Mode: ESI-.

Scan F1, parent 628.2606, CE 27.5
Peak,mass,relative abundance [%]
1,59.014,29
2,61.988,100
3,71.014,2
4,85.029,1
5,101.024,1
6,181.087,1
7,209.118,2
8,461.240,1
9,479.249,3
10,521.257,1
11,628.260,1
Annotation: No confident match or formula.

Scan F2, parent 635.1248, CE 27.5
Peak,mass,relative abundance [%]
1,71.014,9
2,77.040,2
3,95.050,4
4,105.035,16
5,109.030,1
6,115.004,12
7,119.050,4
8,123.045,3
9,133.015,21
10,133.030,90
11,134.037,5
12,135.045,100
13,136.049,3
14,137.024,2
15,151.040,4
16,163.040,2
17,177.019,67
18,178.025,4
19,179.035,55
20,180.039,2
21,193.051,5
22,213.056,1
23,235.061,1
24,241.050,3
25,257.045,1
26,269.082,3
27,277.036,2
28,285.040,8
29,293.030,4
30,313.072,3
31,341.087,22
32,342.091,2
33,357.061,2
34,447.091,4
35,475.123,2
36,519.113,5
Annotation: C28H27O17-; most likely C28H28O17 as [M-H]-. No structure assigned.
Assigned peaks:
- 193.051: C10H9O4-
- 179.035: C9H7O4-
- 177.019: C9H5O4-
- 135.045: C8H7O2-
- 133.030: C8H5O2-
- 133.015: C4H5O5-
- 115.004: C4H3O4-
- 105.035: C7H5O-
- 71.014: C3H3O2-

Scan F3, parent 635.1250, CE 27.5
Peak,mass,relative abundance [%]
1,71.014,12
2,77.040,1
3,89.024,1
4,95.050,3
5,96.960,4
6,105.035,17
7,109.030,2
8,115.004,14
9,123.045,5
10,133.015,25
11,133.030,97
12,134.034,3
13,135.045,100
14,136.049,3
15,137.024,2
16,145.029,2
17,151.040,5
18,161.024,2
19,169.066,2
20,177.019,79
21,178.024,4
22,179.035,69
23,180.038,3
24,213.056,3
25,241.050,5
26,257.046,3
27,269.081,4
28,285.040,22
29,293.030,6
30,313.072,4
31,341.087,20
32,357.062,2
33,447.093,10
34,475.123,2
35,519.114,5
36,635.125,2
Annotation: C28H27O17-; most likely C28H28O17 as [M-H]-. No structure assigned.
Assigned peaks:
- 635.125: precursor
- 519.114: C24H23O13- (loss of C4H4O4)
- 179.035: C9H7O4-
- 177.019: C9H5O4-
- 151.040: C8H7O3-
- 135.045: C8H7O2-
- 133.030: C8H5O2-
- 133.015: C4H5O5-
- 123.045: C7H7O2-
- 115.004: C4H3O4-
- 105.035: C7H5O-
- 71.014: C3H3O2-

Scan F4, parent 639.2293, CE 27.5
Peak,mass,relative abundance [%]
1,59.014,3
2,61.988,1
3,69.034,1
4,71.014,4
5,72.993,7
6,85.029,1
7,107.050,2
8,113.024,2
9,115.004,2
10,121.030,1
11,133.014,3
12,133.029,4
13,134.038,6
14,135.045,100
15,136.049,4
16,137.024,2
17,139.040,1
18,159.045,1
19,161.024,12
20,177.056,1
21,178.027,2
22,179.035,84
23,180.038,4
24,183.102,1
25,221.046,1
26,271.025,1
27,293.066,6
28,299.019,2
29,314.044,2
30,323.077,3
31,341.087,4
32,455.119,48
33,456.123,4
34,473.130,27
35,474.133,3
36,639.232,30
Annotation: C30H39O15-; most likely C30H40O15 as [M-H]-. No structure assigned.
Assigned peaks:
- 639.232: precursor
- 473.130: C20H25O13- (loss of C10H14O2)
- 179.035: C9H7O4-
- 161.024: C9H5O3-
- 135.045: C8H7O2-
- 72.993: C2HO3-
- 71.014: C3H3O2-

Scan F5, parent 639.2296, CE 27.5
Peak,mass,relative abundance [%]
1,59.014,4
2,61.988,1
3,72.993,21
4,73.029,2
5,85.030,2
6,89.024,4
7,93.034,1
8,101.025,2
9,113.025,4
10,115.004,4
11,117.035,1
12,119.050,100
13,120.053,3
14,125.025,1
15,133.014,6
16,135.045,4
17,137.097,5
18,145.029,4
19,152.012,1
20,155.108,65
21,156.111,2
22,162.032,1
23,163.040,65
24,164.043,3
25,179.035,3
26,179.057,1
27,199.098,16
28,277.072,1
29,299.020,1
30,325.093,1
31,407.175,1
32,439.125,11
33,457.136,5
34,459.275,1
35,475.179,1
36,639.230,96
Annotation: C30H39O15-; most likely C30H40O15 as [M-H]-. No structure assigned.
Assigned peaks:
- 639.230: precursor
- 457.136: C20H25O12- (loss of C10H14O3)
- 439.125: C20H23O11-
- 199.098: C10H15O4-
- 163.040: C9H7O3-
- 155.108: C9H15O2-
- 137.097: C9H13O-
- 135.045: C8H7O2-
- 133.014: C4H5O5-
- 119.050: C8H7O-
- 113.025: C5H5O3-
- 72.993: C2HO3-

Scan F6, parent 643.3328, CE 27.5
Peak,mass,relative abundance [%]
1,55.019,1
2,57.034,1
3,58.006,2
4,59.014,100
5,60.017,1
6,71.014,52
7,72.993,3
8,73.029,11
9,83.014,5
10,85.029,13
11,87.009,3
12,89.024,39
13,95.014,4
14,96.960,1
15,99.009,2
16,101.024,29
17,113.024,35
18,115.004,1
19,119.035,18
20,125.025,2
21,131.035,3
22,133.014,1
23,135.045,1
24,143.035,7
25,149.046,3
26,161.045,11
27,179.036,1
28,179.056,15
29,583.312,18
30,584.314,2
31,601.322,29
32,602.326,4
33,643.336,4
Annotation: Composition C32H51O13-; not identified further.
Assigned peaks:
- 643.336: precursor
- 179.056: C6H11O6-
- 161.045: C6H9O5-
- 143.035: C6H7O4-
- 119.035: C4H7O4-
- 113.024: C5H5O3-
- 101.024: C4H5O3-
- 95.014: C5H3O2-
- 89.024: C3H5O3-
- 85.029: C4H5O2-
- 83.014: C4H3O2-
- 73.029: C3H5O2-
- 71.014: C3H3O2-
- 59.014: C2H3O2-

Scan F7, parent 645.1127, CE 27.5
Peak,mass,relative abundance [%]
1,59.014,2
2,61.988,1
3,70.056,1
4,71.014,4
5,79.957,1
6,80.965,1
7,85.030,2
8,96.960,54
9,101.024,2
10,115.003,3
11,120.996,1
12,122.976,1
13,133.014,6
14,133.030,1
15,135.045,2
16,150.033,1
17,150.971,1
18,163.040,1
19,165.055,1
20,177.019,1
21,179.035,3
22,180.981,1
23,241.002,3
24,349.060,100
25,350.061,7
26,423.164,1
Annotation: Unknown.

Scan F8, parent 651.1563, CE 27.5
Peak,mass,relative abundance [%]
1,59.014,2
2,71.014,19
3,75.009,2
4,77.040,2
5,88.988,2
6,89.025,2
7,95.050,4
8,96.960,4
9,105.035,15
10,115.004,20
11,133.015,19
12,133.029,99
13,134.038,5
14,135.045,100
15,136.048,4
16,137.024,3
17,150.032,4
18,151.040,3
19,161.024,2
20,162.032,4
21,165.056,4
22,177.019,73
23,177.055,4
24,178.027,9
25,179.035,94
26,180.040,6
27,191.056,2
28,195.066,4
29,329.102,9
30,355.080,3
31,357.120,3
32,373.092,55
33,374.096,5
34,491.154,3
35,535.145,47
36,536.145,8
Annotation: C29H31O17-; most likely C29H32O17 as [M-H]-. No structure assigned.
Assigned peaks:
- 195.066: C10H11O4-
- 179.035: C9H7O4-
- 177.019: C9H5O4-
- 165.056: C9H9O3-
- 135.045: C8H7O2-
- 133.029: C8H5O2-
- 133.015: C4H5O5-
- 115.004: C4H3O4-
- 105.035: C7H5O-
- 71.014: C3H3O2-

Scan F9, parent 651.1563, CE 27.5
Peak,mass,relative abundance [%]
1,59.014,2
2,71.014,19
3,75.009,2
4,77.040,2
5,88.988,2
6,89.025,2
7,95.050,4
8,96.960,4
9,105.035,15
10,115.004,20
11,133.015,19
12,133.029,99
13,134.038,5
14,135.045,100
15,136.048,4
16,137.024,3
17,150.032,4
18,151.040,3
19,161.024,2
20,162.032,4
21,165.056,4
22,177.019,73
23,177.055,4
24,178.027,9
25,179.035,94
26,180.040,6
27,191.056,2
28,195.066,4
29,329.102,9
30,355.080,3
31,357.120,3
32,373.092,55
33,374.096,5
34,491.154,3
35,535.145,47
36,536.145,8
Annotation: C29H31O17-; most likely C29H32O17 as [M-H]-. No structure assigned.
Assigned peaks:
- 195.066: C10H11O4-
- 179.035: C9H7O4-
- 177.019: C9H5O4-
- 165.056: C9H9O3-
- 135.045: C8H7O2-
- 133.029: C8H5O2-
- 133.015: C4H5O5-
- 115.004: C4H3O4-
- 105.035: C7H5O-
- 71.014: C3H3O2-

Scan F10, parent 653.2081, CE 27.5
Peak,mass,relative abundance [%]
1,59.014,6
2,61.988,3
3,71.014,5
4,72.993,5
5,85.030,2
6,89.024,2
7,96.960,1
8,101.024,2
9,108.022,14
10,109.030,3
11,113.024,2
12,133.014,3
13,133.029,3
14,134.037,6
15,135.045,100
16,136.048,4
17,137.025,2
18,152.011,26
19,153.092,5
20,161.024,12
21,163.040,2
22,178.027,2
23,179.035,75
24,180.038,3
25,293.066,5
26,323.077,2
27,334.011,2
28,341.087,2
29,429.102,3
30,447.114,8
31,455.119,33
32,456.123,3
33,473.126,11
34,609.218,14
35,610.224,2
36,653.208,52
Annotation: C30H37O16-; most likely C30H38O16 as [M-H]-. No structure assigned.
Assigned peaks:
- 653.208: precursor
- 473.126: C27H21O8- (loss of C3H16O8)
- 179.035: C9H7O4-
- 161.024: C9H5O3-
- 153.092: C9H13O2-
- 152.011: C7H4O4-•
- 135.045: C8H7O2-
- 108.022: C6H4O2-•
- 72.993: C2HO3-
- 71.014: C3H3O2-
- 59.014: C2H3O2-

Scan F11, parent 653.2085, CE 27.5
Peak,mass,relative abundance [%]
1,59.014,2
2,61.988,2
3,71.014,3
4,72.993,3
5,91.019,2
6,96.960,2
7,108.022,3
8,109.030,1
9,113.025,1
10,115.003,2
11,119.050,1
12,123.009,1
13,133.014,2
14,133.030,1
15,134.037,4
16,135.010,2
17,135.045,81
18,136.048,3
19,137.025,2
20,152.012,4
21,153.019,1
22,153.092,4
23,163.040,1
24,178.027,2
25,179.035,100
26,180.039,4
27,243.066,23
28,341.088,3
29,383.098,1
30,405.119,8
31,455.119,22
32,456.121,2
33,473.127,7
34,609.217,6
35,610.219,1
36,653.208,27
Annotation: C30H37O16-; most likely C30H38O16 as [M-H]-. No structure assigned.
Assigned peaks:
- 653.208: precursor
- 473.127: C27H21O8- (loss of C3H16O8)
- 455.119: C20H23O12- (loss of C10H14O4)
- 405.119: C20H21O9-
- 179.035: C9H7O4-
- 153.092: C9H13O2-
- 135.045: C8H7O2-

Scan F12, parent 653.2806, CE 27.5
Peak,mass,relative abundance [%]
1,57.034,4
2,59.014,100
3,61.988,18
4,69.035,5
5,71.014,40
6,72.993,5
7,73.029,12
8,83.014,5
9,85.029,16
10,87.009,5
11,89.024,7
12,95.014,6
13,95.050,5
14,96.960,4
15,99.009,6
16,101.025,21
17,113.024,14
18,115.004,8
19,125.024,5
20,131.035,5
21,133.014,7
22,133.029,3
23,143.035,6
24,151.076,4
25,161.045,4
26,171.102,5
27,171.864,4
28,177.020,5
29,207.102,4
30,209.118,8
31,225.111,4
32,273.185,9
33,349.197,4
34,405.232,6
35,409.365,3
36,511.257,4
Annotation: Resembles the [M+HCOO]- spectrum of Xysmalorin (CC12CCC(OC3OC(CO)C(O)C(O)C3OC3OC(CO)C(O)C(O)C3O)CC1=CCC1C2CCC2(C)C(C3=CC(=O)OC3)CCC12O, m/z 741.3339); the precursor differs by -C4H8O2. Likely C31H44O12, observed as [M+HCOO]-. The formula is firmer than the structure. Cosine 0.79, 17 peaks.
Assigned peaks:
- 161.045: C6H9O5-
- 143.035: C6H7O4-
- 133.014: C4H5O5-
- 131.035: C5H7O4-
- 125.024: C6H5O3-
- 113.024: C5H5O3-
- 101.025: C4H5O3-
- 99.009: C4H3O3-
- 95.014: C5H3O2-
- 89.024: C3H5O3-
- 87.009: C3H3O3-
- 85.029: C4H5O2-
- 83.014: C4H3O2-
- 73.029: C3H5O2-
- 72.993: C2HO3-
- 71.014: C3H3O2-
- 59.014: C2H3O2-
- 57.034: C3H5O-

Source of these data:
Organism listed for the study: Solanum nigrum
Acquired on: Q Exactive
Study: Reference metabolome of Solanum nigrum, several tissues, redundant spectra removed
